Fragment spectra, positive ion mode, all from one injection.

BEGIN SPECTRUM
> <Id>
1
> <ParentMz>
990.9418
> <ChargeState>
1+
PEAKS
843.8412 -> I=4
717.6746 -> I=92 = C47H89O4+
691.6590 -> I=100 = C45H87O4+
689.6430 -> I=36 = C45H85O4+
622.4765 -> I=7
621.4594 -> I=5
605.5509 -> I=31 = C39H73O4+
584.9479 -> I=4
579.5374 -> I=9
577.5181 -> I=94 = C37H69O4+
375.1635 -> I=4
352.7290 -> I=4
347.7473 -> I=3
265.2523 -> I=17 = C18H33O+
247.2422 -> I=5 = C18H31+
239.2368 -> I=6 = C16H31O+
200.9970 -> I=3
167.9056 -> I=4
148.9968 -> I=4
138.9567 -> I=4
137.1319 -> I=5 = C10H17+
135.1171 -> I=4 = C10H15+
123.1161 -> I=7 = C9H15+
121.1008 -> I=7 = C9H13+
111.1162 -> I=4 = C8H15+
109.1010 -> I=13 = C8H13+
97.1008 -> I=11 = C7H13+
95.0853 -> I=22 = C7H11+
END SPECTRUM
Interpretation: triacylglycerol; TG 60:1; C63H120O6; [M+NH4]+. Only the total of carbons and double bonds is known. Retention time: 1819 s.

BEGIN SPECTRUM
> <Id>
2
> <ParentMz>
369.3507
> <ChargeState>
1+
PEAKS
369.3517 -> I=100 = C27H45+ precursor
287.2737 -> I=4 = C21H35+ (loss of C6H10)
273.2576 -> I=3 = C20H33+ (loss of C7H12)
259.2422 -> I=5 = C19H31+
257.2267 -> I=4 = C19H29+
247.2422 -> I=3 = C18H31+
243.2106 -> I=6 = C18H27+
233.2263 -> I=4 = C17H29+
229.1952 -> I=3 = C17H25+
219.2106 -> I=2 = C16H27+
217.1949 -> I=2 = C16H25+
215.1796 -> I=5 = C16H23+
205.1951 -> I=2 = C15H25+
203.1794 -> I=4 = C15H23+
201.1639 -> I=2 = C15H21+
189.1639 -> I=5 = C14H21+
175.1482 -> I=6 = C13H19+
163.1481 -> I=4 = C12H19+
161.1326 -> I=14 = C12H17+
149.1325 -> I=6 = C11H17+
147.1169 -> I=12 = C11H15+
135.1169 -> I=10 = C10H15+
133.1012 -> I=2 = C10H13+
123.1169 -> I=3 = C9H15+
121.1012 -> I=3 = C9H13+
111.1167 -> I=2 = C8H15+
109.1011 -> I=6 = C8H13+
95.0853 -> I=4 = C7H11+
END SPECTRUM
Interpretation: The ion is C27H45+. Retention time: 1767 s.

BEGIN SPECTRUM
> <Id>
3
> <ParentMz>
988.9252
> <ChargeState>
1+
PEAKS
717.6798 -> I=7
715.6595 -> I=76 = C47H87O4+
689.6434 -> I=95 = C45H85O4+
687.6271 -> I=18 = C45H83O4+
661.6125 -> I=5 = C43H81O4+
605.5491 -> I=16 = C39H73O4+
603.5330 -> I=7 = C39H71O4+
577.5182 -> I=100 = C37H69O4+
451.4144 -> I=3
377.3772 -> I=19 = C26H49O+
359.3671 -> I=3
349.3484 -> I=3
339.2872 -> I=2
313.2752 -> I=2
265.2523 -> I=18 = C18H33O+
247.2420 -> I=4 = C18H31+
239.2370 -> I=9 = C16H31O+
151.1473 -> I=2
149.1322 -> I=5 = C11H17+
137.1326 -> I=5 = C10H17+
135.1167 -> I=7 = C10H15+
125.1326 -> I=3
123.1167 -> I=10 = C9H15+
121.1010 -> I=6 = C9H13+
111.1166 -> I=6 = C8H15+
109.1011 -> I=14 = C8H13+
97.1009 -> I=11 = C7H13+
95.0853 -> I=18 = C7H11+
END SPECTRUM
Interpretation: Lipid: TG 60:2 (C63H118O6, [M+NH4]+). Sum composition; the individual chains are not resolved. Retention time: 1779 s.

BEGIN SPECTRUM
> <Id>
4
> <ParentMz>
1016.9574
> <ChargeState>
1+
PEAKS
743.6891 -> I=15 = C49H91O4+
717.6741 -> I=100 = C47H89O4+
715.6591 -> I=33 = C47H87O4+
689.6438 -> I=14 = C45H85O4+
687.6276 -> I=2
661.6191 -> I=3
633.5773 -> I=2
631.5620 -> I=7
605.5497 -> I=44 = C39H73O4+
603.5334 -> I=31 = C39H71O4+
577.5176 -> I=13 = C37H69O4+
377.3770 -> I=9 = C26H49O+
339.2858 -> I=4
265.2524 -> I=19 = C18H33O+
247.2417 -> I=6 = C18H31+
151.1475 -> I=3
149.1326 -> I=4
137.1325 -> I=4
135.1168 -> I=8 = C10H15+
123.1164 -> I=7 = C9H15+
121.1008 -> I=8 = C9H13+
111.1167 -> I=7 = C8H15+
109.1010 -> I=13 = C8H13+
97.1009 -> I=12 = C7H13+
95.0852 -> I=16 = C7H11+
END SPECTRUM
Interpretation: Level 3: TG 62:2 | C65H122O6 | [M+NH4]+. Retention time: 1812 s.

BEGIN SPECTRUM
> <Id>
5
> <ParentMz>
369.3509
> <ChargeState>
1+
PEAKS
369.3519 -> I=100 = C27H45+ precursor
287.2738 -> I=4 = C21H35+ (loss of C6H10)
273.2580 -> I=3 = C20H33+ (loss of C7H12)
259.2423 -> I=5 = C19H31+
257.2267 -> I=5 = C19H29+
247.2425 -> I=2 = C18H31+
243.2110 -> I=6 = C18H27+
233.2266 -> I=4 = C17H29+
229.1954 -> I=3 = C17H25+
219.2110 -> I=2 = C16H27+
217.1952 -> I=2 = C16H25+
215.1797 -> I=6 = C16H23+
205.1954 -> I=2 = C15H25+
203.1796 -> I=4 = C15H23+
201.1641 -> I=2 = C15H21+
189.1640 -> I=5 = C14H21+
175.1483 -> I=6 = C13H19+
163.1484 -> I=3 = C12H19+
161.1328 -> I=13 = C12H17+
149.1327 -> I=6 = C11H17+
147.1171 -> I=12 = C11H15+
135.1170 -> I=9 = C10H15+
133.1013 -> I=2 = C10H13+
123.1169 -> I=3 = C9H15+
121.1013 -> I=3 = C9H13+
111.1168 -> I=2 = C8H15+
109.1012 -> I=5 = C8H13+
95.0854 -> I=5 = C7H11+
END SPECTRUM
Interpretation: The ion is C27H45+. Retention time: 1829 s.

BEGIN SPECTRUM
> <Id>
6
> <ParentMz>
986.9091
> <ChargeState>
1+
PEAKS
969.8832 -> I=28 = C63H117O6+ (loss of NH3)
951.9799 -> I=2
715.6798 -> I=21 = C44H91O6+
713.6621 -> I=10 = C44H89O6+
687.6274 -> I=100 = C45H83O4+
659.6512 -> I=4
603.5366 -> I=40 = C39H71O4+
577.5121 -> I=12
575.5138 -> I=26
END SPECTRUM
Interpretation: The ion is C63H120NO6+. Retention time: 1751 s.

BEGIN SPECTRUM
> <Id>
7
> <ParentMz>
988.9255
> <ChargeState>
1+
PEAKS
971.8555 -> I=16
717.6547 -> I=40
715.6460 -> I=17 = C46H85NO4+•
691.6566 -> I=14 = C45H87O4+
689.6460 -> I=100 = C45H85O4+
687.6339 -> I=8
663.6335 -> I=6
661.6021 -> I=3
605.6278 -> I=4
603.5116 -> I=37
577.4767 -> I=15
575.4927 -> I=29 = C36H65NO4+•
END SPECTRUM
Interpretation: The ion is C63H122NO6+. Retention time: 1791 s.

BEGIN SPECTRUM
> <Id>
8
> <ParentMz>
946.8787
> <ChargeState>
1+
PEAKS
701.6448 -> I=12 = C46H85O4+
687.6271 -> I=15 = C45H83O4+
675.6279 -> I=74 = C44H83O4+
673.6122 -> I=69 = C44H81O4+
661.6133 -> I=40 = C43H81O4+
659.5978 -> I=15 = C43H79O4+
647.5970 -> I=100 = C42H79O4+
645.5814 -> I=23 = C42H77O4+
633.5798 -> I=19 = C41H77O4+
619.5655 -> I=13 = C40H75O4+
617.5505 -> I=12 = C40H73O4+
605.5480 -> I=13 = C39H73O4+
591.5341 -> I=14 = C38H71O4+
577.5178 -> I=24 = C37H69O4+
575.5043 -> I=14 = C37H67O4+
563.5032 -> I=33 = C36H67O4+
549.4877 -> I=36 = C35H65O4+
535.4710 -> I=10 = C34H63O4+
265.2525 -> I=16 = C18H33O+
237.2214 -> I=12 = C16H29O+
137.1324 -> I=13 = C10H17+
135.1168 -> I=20 = C10H15+
123.1167 -> I=22 = C9H15+
121.1013 -> I=22 = C9H13+
111.1167 -> I=13 = C8H15+
109.1011 -> I=28 = C8H13+
97.1009 -> I=23 = C7H13+
95.0853 -> I=38 = C7H11+
END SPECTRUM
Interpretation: Lipid: TG 57:2 (C60H112O6, [M+NH4]+). Retention time: 1744 s.

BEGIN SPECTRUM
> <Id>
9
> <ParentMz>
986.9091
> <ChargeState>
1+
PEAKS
715.6605 -> I=22 = C47H87O4+
713.6434 -> I=10 = C47H85O4+
687.6278 -> I=100 = C45H83O4+
659.5972 -> I=3
603.5340 -> I=41 = C39H71O4+
577.5181 -> I=13 = C37H69O4+
575.5032 -> I=26 = C37H67O4+
377.3774 -> I=5 = C26H49O+
375.3619 -> I=2
349.3465 -> I=7 = C24H45O+
339.2887 -> I=3
265.2526 -> I=18 = C18H33O+
247.2419 -> I=4
237.2214 -> I=4 = C16H29O+
151.1480 -> I=2
149.1322 -> I=5 = C11H17+
137.1323 -> I=3
135.1168 -> I=8 = C10H15+
123.1169 -> I=6 = C9H15+
121.1011 -> I=8 = C9H13+
111.1167 -> I=6 = C8H15+
109.1010 -> I=11 = C8H13+
97.1009 -> I=7 = C7H13+
95.0853 -> I=13 = C7H11+
END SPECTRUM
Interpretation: Lipid: TG 60:3 (C63H116O6, [M+NH4]+). Retention time: 1750 s.

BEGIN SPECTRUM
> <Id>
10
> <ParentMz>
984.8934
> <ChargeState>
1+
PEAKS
713.6455 -> I=40 = C47H85O4+
711.6288 -> I=33 = C47H83O4+
687.6282 -> I=70 = C45H83O4+
685.6124 -> I=100 = C45H81O4+
683.5975 -> I=23 = C45H79O4+
661.6110 -> I=16 = C43H81O4+
659.5957 -> I=21 = C43H79O4+
633.5741 -> I=11
629.5507 -> I=13 = C41H73O4+
605.5494 -> I=25 = C39H73O4+
603.5331 -> I=15 = C39H71O4+
601.5177 -> I=42 = C39H69O4+
577.5181 -> I=25 = C37H69O4+
575.5001 -> I=20
573.4869 -> I=22 = C37H65O4+
339.2883 -> I=14 = C21H39O3+
265.2528 -> I=25 = C18H33O+
149.1320 -> I=15 = C11H17+
137.1329 -> I=12 = C10H17+
135.1169 -> I=30 = C10H15+
123.1168 -> I=26 = C9H15+
121.1011 -> I=40 = C9H13+
111.1167 -> I=12 = C8H15+
109.1011 -> I=44 = C8H13+
107.0854 -> I=16 = C8H11+
97.1010 -> I=26 = C7H13+
95.0853 -> I=68 = C7H11+
93.0695 -> I=14 = C7H9+
END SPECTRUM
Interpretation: Lipid: TG 60:4 (C63H114O6, [M+NH4]+). Retention time: 1735 s.

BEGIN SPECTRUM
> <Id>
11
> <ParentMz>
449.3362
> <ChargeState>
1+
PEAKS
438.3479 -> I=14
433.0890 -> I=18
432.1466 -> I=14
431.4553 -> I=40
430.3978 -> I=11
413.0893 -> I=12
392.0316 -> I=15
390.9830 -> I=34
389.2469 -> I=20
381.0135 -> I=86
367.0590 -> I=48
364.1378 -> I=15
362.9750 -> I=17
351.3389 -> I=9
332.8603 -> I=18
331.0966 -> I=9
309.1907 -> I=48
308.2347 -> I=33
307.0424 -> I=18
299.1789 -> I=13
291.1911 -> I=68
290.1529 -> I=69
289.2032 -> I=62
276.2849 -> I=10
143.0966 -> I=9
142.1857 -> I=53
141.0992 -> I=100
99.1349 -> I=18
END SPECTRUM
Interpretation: No annotation. Retention time: 1816 s.

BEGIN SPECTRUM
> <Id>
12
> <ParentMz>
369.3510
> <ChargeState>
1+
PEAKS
369.3516 -> I=100 = C27H45+ precursor
287.2735 -> I=4 = C21H35+ (loss of C6H10)
273.2576 -> I=3 = C20H33+ (loss of C7H12)
259.2421 -> I=5 = C19H31+
257.2265 -> I=5 = C19H29+
247.2420 -> I=3 = C18H31+
243.2108 -> I=6 = C18H27+
233.2263 -> I=4 = C17H29+
229.1949 -> I=3 = C17H25+
219.2107 -> I=3 = C16H27+
217.1951 -> I=2 = C16H25+
215.1795 -> I=6 = C16H23+
205.1950 -> I=2 = C15H25+
203.1794 -> I=5 = C15H23+
201.1639 -> I=3 = C15H21+
189.1637 -> I=5 = C14H21+
175.1481 -> I=7 = C13H19+
163.1481 -> I=3 = C12H19+
161.1325 -> I=13 = C12H17+
149.1325 -> I=6 = C11H17+
147.1169 -> I=13 = C11H15+
135.1169 -> I=10 = C10H15+
133.1011 -> I=2 = C10H13+
123.1168 -> I=3 = C9H15+
121.1011 -> I=3 = C9H13+
111.1167 -> I=2 = C8H15+
109.1011 -> I=6 = C8H13+
95.0853 -> I=4 = C7H11+
END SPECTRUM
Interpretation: The ion is C27H45+. Retention time: 1795 s.

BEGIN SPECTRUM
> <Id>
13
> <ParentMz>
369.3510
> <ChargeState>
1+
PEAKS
369.3516 -> I=100 = C27H45+ precursor
287.2734 -> I=4 = C21H35+ (loss of C6H10)
273.2576 -> I=3 = C20H33+ (loss of C7H12)
259.2420 -> I=5 = C19H31+
257.2264 -> I=5 = C19H29+
247.2422 -> I=2 = C18H31+
243.2107 -> I=6 = C18H27+
233.2263 -> I=4 = C17H29+
229.1951 -> I=3 = C17H25+
219.2108 -> I=2 = C16H27+
217.1951 -> I=2 = C16H25+
215.1796 -> I=5 = C16H23+
205.1951 -> I=3 = C15H25+
203.1795 -> I=4 = C15H23+
201.1638 -> I=2 = C15H21+
189.1638 -> I=4 = C14H21+
175.1482 -> I=6 = C13H19+
163.1482 -> I=3 = C12H19+
161.1326 -> I=12 = C12H17+
149.1325 -> I=5 = C11H17+
147.1169 -> I=12 = C11H15+
135.1168 -> I=9 = C10H15+
133.1012 -> I=2 = C10H13+
123.1167 -> I=3 = C9H15+
121.1011 -> I=3 = C9H13+
111.1167 -> I=2 = C8H15+
109.1011 -> I=5 = C8H13+
95.0853 -> I=4 = C7H11+
END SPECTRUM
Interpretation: The ion is C27H45+. Class: Steroids and steroid derivatives. Retention time: 1875 s.

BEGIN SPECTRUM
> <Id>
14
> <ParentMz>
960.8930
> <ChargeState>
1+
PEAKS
715.6608 -> I=17 = C47H87O4+
689.6442 -> I=30 = C45H85O4+
688.6339 -> I=3
687.6285 -> I=97 = C45H83O4+
661.6135 -> I=100 = C43H81O4+
659.5976 -> I=12 = C43H79O4+
633.5804 -> I=6 = C41H77O4+
605.5504 -> I=9 = C39H73O4+
577.5191 -> I=88 = C37H69O4+
551.5040 -> I=7 = C35H67O4+
549.4878 -> I=51 = C35H65O4+
377.3780 -> I=11 = C26H49O+
349.3470 -> I=16 = C24H45O+
313.2738 -> I=4 = C19H37O3+
265.2526 -> I=16 = C18H33O+
247.2421 -> I=6 = C18H31+
239.2372 -> I=12 = C16H31O+
237.2216 -> I=5 = C16H29O+
151.1484 -> I=4
149.1327 -> I=5 = C11H17+
137.1326 -> I=7 = C10H17+
135.1169 -> I=10 = C10H15+
123.1168 -> I=10 = C9H15+
121.1012 -> I=8 = C9H13+
111.1168 -> I=9 = C8H15+
109.1011 -> I=16 = C8H13+
97.1010 -> I=15 = C7H13+
95.0853 -> I=22 = C7H11+
END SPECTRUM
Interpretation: Lipid: TG 58:2 (C61H114O6, [M+NH4]+). Retention time: 1751 s.

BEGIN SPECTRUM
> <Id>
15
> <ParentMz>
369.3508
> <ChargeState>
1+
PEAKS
369.3518 -> I=100 = C27H45+ precursor
287.2738 -> I=4 = C21H35+ (loss of C6H10)
273.2580 -> I=3 = C20H33+ (loss of C7H12)
259.2422 -> I=5 = C19H31+
257.2266 -> I=5 = C19H29+
247.2421 -> I=2 = C18H31+
243.2110 -> I=6 = C18H27+
233.2264 -> I=4 = C17H29+
229.1954 -> I=3 = C17H25+
219.2107 -> I=2 = C16H27+
217.1952 -> I=2 = C16H25+
215.1797 -> I=4 = C16H23+
205.1952 -> I=3 = C15H25+
203.1794 -> I=4 = C15H23+
201.1639 -> I=2 = C15H21+
189.1638 -> I=4 = C14H21+
175.1483 -> I=6 = C13H19+
163.1482 -> I=3 = C12H19+
161.1326 -> I=13 = C12H17+
149.1326 -> I=6 = C11H17+
147.1170 -> I=12 = C11H15+
135.1169 -> I=9 = C10H15+
133.1013 -> I=2 = C10H13+
123.1168 -> I=3 = C9H15+
121.1012 -> I=3 = C9H13+
109.1011 -> I=6 = C8H13+
97.1011 -> I=2 = C7H13+
95.0853 -> I=4 = C7H11+
END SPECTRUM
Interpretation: The ion is C27H45+. Retention time: 1747 s.

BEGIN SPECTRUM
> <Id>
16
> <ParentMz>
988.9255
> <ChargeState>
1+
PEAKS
922.1361 -> I=3
717.6742 -> I=31 = C47H89O4+
715.6613 -> I=20 = C47H87O4+
691.6559 -> I=9
689.6431 -> I=100 = C45H85O4+
687.6268 -> I=3
663.6281 -> I=5 = C43H83O4+
605.5518 -> I=4
603.5343 -> I=44 = C39H71O4+
577.5178 -> I=20 = C37H69O4+
575.5031 -> I=31 = C37H67O4+
567.3665 -> I=2
453.4229 -> I=3
377.3773 -> I=5 = C26H49O+
339.2880 -> I=6 = C21H39O3+
265.2520 -> I=18 = C18H33O+
237.2202 -> I=3
219.2094 -> I=3
149.1329 -> I=6 = C11H17+
137.1328 -> I=6 = C10H17+
135.1169 -> I=9 = C10H15+
125.1326 -> I=3
123.1168 -> I=11 = C9H15+
121.1009 -> I=6 = C9H13+
111.1168 -> I=6 = C8H15+
109.1010 -> I=14 = C8H13+
97.1009 -> I=12 = C7H13+
95.0853 -> I=15 = C7H11+
END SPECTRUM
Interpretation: [M+NH4]+ of TG 60:2, C63H118O6 (rule-based lipid annotation). Retention time: 1790 s.

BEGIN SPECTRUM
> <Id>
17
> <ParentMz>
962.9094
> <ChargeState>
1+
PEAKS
945.8656 -> I=14
717.6779 -> I=8 = C47H89O4+
691.6318 -> I=13
689.6432 -> I=100 = C45H85O4+
663.6220 -> I=73
661.6149 -> I=19 = C43H81O4+
635.6740 -> I=2
633.5878 -> I=2
605.5192 -> I=7
579.5379 -> I=9
577.5031 -> I=73
551.4701 -> I=27
549.4839 -> I=19
END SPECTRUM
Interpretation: Lipid: TG 58:1 (C61H116O6, [M+NH4]+). Retention time: 1786 s.

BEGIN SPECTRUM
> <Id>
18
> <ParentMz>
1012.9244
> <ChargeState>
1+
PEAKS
741.6750 -> I=12 = C49H89O4+
739.6647 -> I=8
715.6611 -> I=71 = C47H87O4+
713.6443 -> I=100 = C47H85O4+
711.6254 -> I=8 = C47H83O4+
687.6287 -> I=32 = C45H83O4+
629.5507 -> I=24 = C41H73O4+
605.5510 -> I=9 = C39H73O4+
603.5342 -> I=29 = C39H71O4+
601.5183 -> I=68 = C39H69O4+
451.4138 -> I=10 = C29H55O3+
377.3774 -> I=19 = C26H49O+
349.3469 -> I=8 = C24H45O+
339.2886 -> I=12 = C21H39O3+
265.2523 -> I=21 = C18H33O+
263.2381 -> I=9 = C18H31O+
247.2420 -> I=10 = C18H31+
149.1324 -> I=11 = C11H17+
137.1326 -> I=11 = C10H17+
135.1168 -> I=22 = C10H15+
123.1168 -> I=19 = C9H15+
121.1012 -> I=21 = C9H13+
111.1166 -> I=9 = C8H15+
109.1010 -> I=33 = C8H13+
107.0852 -> I=7 = C8H11+
97.1009 -> I=23 = C7H13+
95.0853 -> I=43 = C7H11+
93.0695 -> I=8 = C7H9+
END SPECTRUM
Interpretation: Lipid: TG 62:4 (C65H118O6, [M+NH4]+). Retention time: 1758 s.

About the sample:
Sample origin: Homo sapiens
MS platform: LTQ Orbitrap Velos
This injection: treatment: Zika virus infection; strain: Huh7 cell line; material: cultured cells (lipid extract); method: positive ion mode lipidomics, LC-MS/MS; time: 48 h post infection
Data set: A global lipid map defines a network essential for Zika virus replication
